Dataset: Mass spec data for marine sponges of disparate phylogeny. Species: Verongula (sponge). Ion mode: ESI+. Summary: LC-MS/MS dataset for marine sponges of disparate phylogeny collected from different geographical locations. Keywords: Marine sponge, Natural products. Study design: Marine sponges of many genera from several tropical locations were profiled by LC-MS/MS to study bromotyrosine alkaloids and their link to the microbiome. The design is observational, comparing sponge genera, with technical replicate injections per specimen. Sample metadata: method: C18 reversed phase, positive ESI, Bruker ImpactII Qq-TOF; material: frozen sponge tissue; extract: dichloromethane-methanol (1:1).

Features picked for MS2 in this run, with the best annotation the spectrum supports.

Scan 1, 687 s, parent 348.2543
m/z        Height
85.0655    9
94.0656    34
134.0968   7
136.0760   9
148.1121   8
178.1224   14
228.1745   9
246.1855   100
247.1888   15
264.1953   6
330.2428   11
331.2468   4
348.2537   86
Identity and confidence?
The ion is C21H34NO3+.
Fragment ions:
  348.2537 precursor
  330.2428 C21H32NO2+ (loss of H2O)
  264.1953 C16H26NO2+ (loss of C5H8O)
  246.1855 C16H24NO+
  228.1745 C16H22N+
  178.1224 C11H16NO+
  148.1121 C10H14N+
  136.0760 C8H10NO+
  134.0968 C9H12N+
  94.0656 C6H8N+
  85.0655 C5H9O+

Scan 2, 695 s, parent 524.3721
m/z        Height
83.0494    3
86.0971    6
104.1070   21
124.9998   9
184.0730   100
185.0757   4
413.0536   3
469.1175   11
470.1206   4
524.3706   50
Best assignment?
Lipid: LPC 18:0 (C26H54NO7P, [M+H]+).
Fragment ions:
  524.3706 precursor
  184.0730 C5H15NO4P+
  124.9998 C2H6O4P+
  104.1070 C5H14NO+
  86.0971 C5H12N+

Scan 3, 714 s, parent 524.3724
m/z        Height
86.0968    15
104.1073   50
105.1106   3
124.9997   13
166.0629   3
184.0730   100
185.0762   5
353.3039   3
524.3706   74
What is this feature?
[M+H]+ of LPC 18:0, C26H54NO7P (rule-based lipid annotation).
Fragment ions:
  524.3706 precursor
  184.0730 C5H15NO4P+
  124.9997 C2H6O4P+
  104.1073 C5H14NO+
  86.0968 C5H12N+

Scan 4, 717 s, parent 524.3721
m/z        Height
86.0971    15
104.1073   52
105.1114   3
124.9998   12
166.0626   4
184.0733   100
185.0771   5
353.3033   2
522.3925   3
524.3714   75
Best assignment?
LPC 18:0, C26H54NO7P, [M+H]+; lysophosphatidylcholine by its class-specific fragments.
Fragment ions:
  524.3714 precursor
  184.0733 C5H15NO4P+
  124.9998 C2H6O4P+
  104.1073 C5H14NO+
  86.0971 C5H12N+

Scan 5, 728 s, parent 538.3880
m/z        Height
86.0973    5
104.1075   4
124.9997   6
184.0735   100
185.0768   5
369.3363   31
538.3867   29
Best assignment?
Fragments are those of a lysophosphatidylcholine. Mass fits LPC 19:0, C27H56NO7P, as [M+H]+.
Fragment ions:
  538.3867 precursor
  369.3363 C23H45O3+
  184.0735 C5H15NO4P+
  124.9997 C2H6O4P+
  104.1075 C5H14NO+
  86.0973 C5H12N+

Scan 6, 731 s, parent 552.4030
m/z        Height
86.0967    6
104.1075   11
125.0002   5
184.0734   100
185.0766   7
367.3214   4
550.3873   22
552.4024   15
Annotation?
Level 3: LPC 20:0 | C28H58NO7P | [M+H]+.
Fragment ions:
  552.4024 precursor
  184.0734 C5H15NO4P+
  125.0002 C2H6O4P+
  104.1075 C5H14NO+
  86.0967 C5H12N+

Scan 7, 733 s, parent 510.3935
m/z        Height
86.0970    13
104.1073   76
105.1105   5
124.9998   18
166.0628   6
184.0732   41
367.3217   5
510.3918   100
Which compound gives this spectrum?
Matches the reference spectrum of LPC O-18:0: C26H56NO6P, ion [M+H]+.
Fragment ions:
  510.3918 precursor
  184.0732 C5H15NO4P+
  166.0628 C5H13NO3P+
  124.9998 C2H6O4P+
  104.1073 C5H14NO+
  86.0970 C5H12N+

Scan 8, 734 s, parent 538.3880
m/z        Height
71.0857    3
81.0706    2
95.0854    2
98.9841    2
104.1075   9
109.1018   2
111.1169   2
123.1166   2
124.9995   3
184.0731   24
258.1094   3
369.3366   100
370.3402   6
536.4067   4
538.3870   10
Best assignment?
Ion C27H57NO7P+, likely [M+H]+ of C27H56NO7P; structure open. Class: Glycerophospholipids.
Fragment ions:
  538.3870 precursor
  369.3366 C23H45O3+
  184.0731 C5H15NO4P+
  104.1075 C5H14NO+

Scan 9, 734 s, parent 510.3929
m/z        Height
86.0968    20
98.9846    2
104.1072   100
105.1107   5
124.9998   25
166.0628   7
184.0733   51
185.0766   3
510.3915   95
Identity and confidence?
LPC O-18:0, C26H56NO6P, [M+H]+ (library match).
Fragment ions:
  510.3915 precursor
  184.0733 C5H15NO4P+
  166.0628 C5H13NO3P+
  124.9998 C2H6O4P+
  104.1072 C5H14NO+
  98.9846 H4O4P+
  86.0968 C5H12N+

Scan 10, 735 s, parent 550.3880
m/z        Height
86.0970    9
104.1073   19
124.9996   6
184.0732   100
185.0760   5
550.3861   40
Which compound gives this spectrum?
Fragments are those of a lysophosphatidylcholine. Mass fits LPC 20:1, C28H56NO7P, as [M+H]+.
Fragment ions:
  550.3861 precursor
  184.0732 C5H15NO4P+
  124.9996 C2H6O4P+
  104.1073 C5H14NO+
  86.0970 C5H12N+

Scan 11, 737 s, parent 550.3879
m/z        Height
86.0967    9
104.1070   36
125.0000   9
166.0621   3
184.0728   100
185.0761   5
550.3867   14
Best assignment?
Fragments are those of a lysophosphatidylcholine. Mass fits LPC 20:1, C28H56NO7P, as [M+H]+.
Fragment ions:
  550.3867 precursor
  184.0728 C5H15NO4P+
  125.0000 C2H6O4P+
  104.1070 C5H14NO+
  86.0967 C5H12N+

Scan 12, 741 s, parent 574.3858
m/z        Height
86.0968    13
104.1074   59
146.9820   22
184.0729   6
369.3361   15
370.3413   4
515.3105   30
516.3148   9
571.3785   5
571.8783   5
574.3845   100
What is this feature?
Ion C28H58NNaO7P+, likely [M+Na]+ of C28H58NO7P; structure open.
Fragment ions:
  574.3845 precursor
  515.3105 C25H49NaO7P+ (loss of C3H9N)
  369.3361 C23H45O3+
  146.9820 C2H5NaO4P+
  104.1074 C5H14NO+
  86.0968 C5H12N+

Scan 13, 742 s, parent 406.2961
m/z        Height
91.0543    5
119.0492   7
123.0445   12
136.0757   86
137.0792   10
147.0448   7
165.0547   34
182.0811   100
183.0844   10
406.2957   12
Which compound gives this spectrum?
C24H39NO4, seen as [M+H]+. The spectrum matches Tyr-C15:0, CCCCCCCCCCCCCCC(=O)NC(Cc1ccc(O)cc1)C(=O)O (MSI level 2). Chain isomers are possible.
Fragment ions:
  406.2957 precursor
  182.0811 C9H12NO3+
  165.0547 C9H9O3+
  147.0448 C9H7O2+
  136.0757 C8H10NO+
  123.0445 C7H7O2+
  119.0492 C8H7O+
  91.0543 C7H7+

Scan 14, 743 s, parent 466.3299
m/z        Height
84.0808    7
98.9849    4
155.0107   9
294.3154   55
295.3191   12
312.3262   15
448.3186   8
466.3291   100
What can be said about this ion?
Ion C23H49NO6P+, likely [M+H]+ of C23H48NO6P; structure open.
Candidates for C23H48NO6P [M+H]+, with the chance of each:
  CCCCCCCCC=CCCCCCCCCNCCOP(=O)(O)OCC(O)CO (in silico) 0.09
  none of these 0.91
Fragment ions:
  466.3291 precursor
  448.3186 C23H47NO5P+ (loss of H2O)
  312.3262 C20H42NO+
  294.3154 C20H40N+
  155.0107 C3H8O5P+
  98.9849 H4O4P+
  84.0808 C5H10N+

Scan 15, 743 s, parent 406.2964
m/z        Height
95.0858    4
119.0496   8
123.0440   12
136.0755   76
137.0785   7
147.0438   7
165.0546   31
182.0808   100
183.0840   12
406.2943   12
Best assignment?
[M+H]+, C24H39NO4, C(CCCCCCCCCCCC)CC(=O)NC(Cc1ccc(O)cc1)C(=O)O, Tyr-C15:0 [level 2] Branching and double-bond position are not determined by this spectrum.
Fragment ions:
  406.2943 precursor
  182.0808 C9H12NO3+
  165.0546 C9H9O3+
  147.0438 C9H7O2+
  136.0755 C8H10NO+
  123.0440 C7H7O2+
  119.0496 C8H7O+
  95.0858 C7H11+

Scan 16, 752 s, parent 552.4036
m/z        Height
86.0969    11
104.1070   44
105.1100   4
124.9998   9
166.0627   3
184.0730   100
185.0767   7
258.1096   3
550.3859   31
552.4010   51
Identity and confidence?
Fragments are those of a lysophosphatidylcholine. Mass fits LPC 20:0, C28H58NO7P, as [M+H]+.
Fragment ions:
  552.4010 precursor
  184.0730 C5H15NO4P+
  124.9998 C2H6O4P+
  104.1070 C5H14NO+
  86.0969 C5H12N+

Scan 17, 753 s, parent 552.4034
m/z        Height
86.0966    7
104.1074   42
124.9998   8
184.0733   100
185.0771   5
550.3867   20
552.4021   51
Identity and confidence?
Lipid: LPC 20:0 (C28H58NO7P, [M+H]+).
Fragment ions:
  552.4021 precursor
  184.0733 C5H15NO4P+
  124.9998 C2H6O4P+
  104.1074 C5H14NO+
  86.0966 C5H12N+

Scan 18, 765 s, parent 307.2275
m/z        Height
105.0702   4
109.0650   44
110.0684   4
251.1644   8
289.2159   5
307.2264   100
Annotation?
The ion is C19H31O3+.
Fragment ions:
  307.2264 precursor
  289.2159 C19H29O2+ (loss of H2O)
  251.1644 C15H23O3+ (loss of C4H8)
  109.0650 C7H9O+
  105.0702 C8H9+

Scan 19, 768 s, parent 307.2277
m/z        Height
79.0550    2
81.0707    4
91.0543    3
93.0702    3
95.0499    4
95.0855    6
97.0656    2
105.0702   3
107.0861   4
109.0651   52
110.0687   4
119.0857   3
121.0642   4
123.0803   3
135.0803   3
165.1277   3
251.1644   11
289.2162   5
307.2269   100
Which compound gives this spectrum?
The ion is C19H31O3+.
Fragment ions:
  307.2269 precursor
  289.2162 C19H29O2+ (loss of H2O)
  251.1644 C15H23O3+ (loss of C4H8)
  165.1277 C11H17O+
  135.0803 C9H11O+
  123.0803 C8H11O+
  121.0642 C8H9O+
  119.0857 C9H11+
  109.0651 C7H9O+
  107.0861 C8H11+
  105.0702 C8H9+
  97.0656 C6H9O+
  95.0855 C7H11+
  95.0499 C6H7O+
  93.0702 C7H9+
  91.0543 C7H7+
  81.0707 C6H9+
  79.0550 C6H7+

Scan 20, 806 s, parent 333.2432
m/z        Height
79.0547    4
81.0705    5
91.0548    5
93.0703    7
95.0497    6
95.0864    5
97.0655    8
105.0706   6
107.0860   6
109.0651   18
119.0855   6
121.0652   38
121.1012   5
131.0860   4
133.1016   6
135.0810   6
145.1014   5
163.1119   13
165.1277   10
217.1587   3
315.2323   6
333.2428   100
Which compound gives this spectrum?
Ion C21H33O3+, likely [M+H]+ of C21H32O3; structure open.
Fragment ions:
  333.2428 precursor
  315.2323 C21H31O2+ (loss of H2O)
  217.1587 C15H21O+
  165.1277 C11H17O+
  163.1119 C11H15O+
  145.1014 C11H13+
  135.0810 C9H11O+
  133.1016 C10H13+
  131.0860 C10H11+
  121.1012 C9H13+
  121.0652 C8H9O+
  119.0855 C9H11+
  109.0651 C7H9O+
  107.0860 C8H11+
  105.0706 C8H9+
  97.0655 C6H9O+
  95.0864 C7H11+
  95.0497 C6H7O+
  93.0703 C7H9+
  91.0548 C7H7+
  81.0705 C6H9+
  79.0547 C6H7+

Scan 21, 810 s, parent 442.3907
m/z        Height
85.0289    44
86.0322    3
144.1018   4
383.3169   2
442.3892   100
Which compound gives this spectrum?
The ion is C26H52NO4+.
Fragment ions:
  442.3892 precursor
  383.3169 C23H43O4+ (loss of C3H9N)
  144.1018 C7H14NO2+
  85.0289 C4H5O2+

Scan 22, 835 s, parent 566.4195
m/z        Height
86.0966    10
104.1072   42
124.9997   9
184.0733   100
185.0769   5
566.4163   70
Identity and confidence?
Level 3: LPC 21:0 | C29H60NO7P | [M+H]+.
Fragment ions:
  566.4163 precursor
  184.0733 C5H15NO4P+
  124.9997 C2H6O4P+
  104.1072 C5H14NO+
  86.0966 C5H12N+

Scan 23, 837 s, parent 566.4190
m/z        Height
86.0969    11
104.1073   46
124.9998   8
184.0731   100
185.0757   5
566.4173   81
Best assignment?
lysophosphatidylcholine; LPC 21:0; C29H60NO7P; [M+H]+.
Fragment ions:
  566.4173 precursor
  184.0731 C5H15NO4P+
  124.9998 C2H6O4P+
  104.1073 C5H14NO+
  86.0969 C5H12N+

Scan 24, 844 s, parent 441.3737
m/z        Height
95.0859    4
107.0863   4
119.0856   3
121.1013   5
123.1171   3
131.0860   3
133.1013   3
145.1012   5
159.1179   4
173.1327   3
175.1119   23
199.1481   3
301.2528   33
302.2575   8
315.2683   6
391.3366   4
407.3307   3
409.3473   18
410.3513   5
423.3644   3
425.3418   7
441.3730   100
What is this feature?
The ion is C30H49O2+.
Fragment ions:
  441.3730 precursor
  425.3418 C29H45O2+ (loss of CH4)
  423.3644 C30H47O+ (loss of H2O)
  409.3473 C29H45O+ (loss of CH4O)
  407.3307 C29H43O+ (loss of CH6O)
  391.3366 C29H43+ (loss of CH6O2)
  315.2683 C22H35O+
  301.2528 C21H33O+
  199.1481 C15H19+
  175.1119 C12H15O+
  173.1327 C13H17+
  159.1179 C12H15+
  145.1012 C11H13+
  133.1013 C10H13+
  131.0860 C10H11+
  123.1171 C9H15+
  121.1013 C9H13+
  119.0856 C9H11+
  107.0863 C8H11+
  95.0859 C7H11+

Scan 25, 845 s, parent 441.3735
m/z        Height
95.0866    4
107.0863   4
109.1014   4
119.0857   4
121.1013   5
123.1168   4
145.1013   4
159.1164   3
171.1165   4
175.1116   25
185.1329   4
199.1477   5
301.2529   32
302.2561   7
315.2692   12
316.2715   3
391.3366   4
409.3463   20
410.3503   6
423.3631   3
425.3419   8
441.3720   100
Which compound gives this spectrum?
The ion is C30H49O2+.
Fragment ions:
  441.3720 precursor
  425.3419 C29H45O2+ (loss of CH4)
  423.3631 C30H47O+ (loss of H2O)
  409.3463 C29H45O+ (loss of CH4O)
  391.3366 C29H43+ (loss of CH6O2)
  315.2692 C22H35O+
  301.2529 C21H33O+
  199.1477 C15H19+
  185.1329 C14H17+
  175.1116 C12H15O+
  171.1165 C13H15+
  159.1164 C12H15+
  145.1013 C11H13+
  123.1168 C9H15+
  121.1013 C9H13+
  119.0857 C9H11+
  109.1014 C8H13+
  107.0863 C8H11+
  95.0866 C7H11+
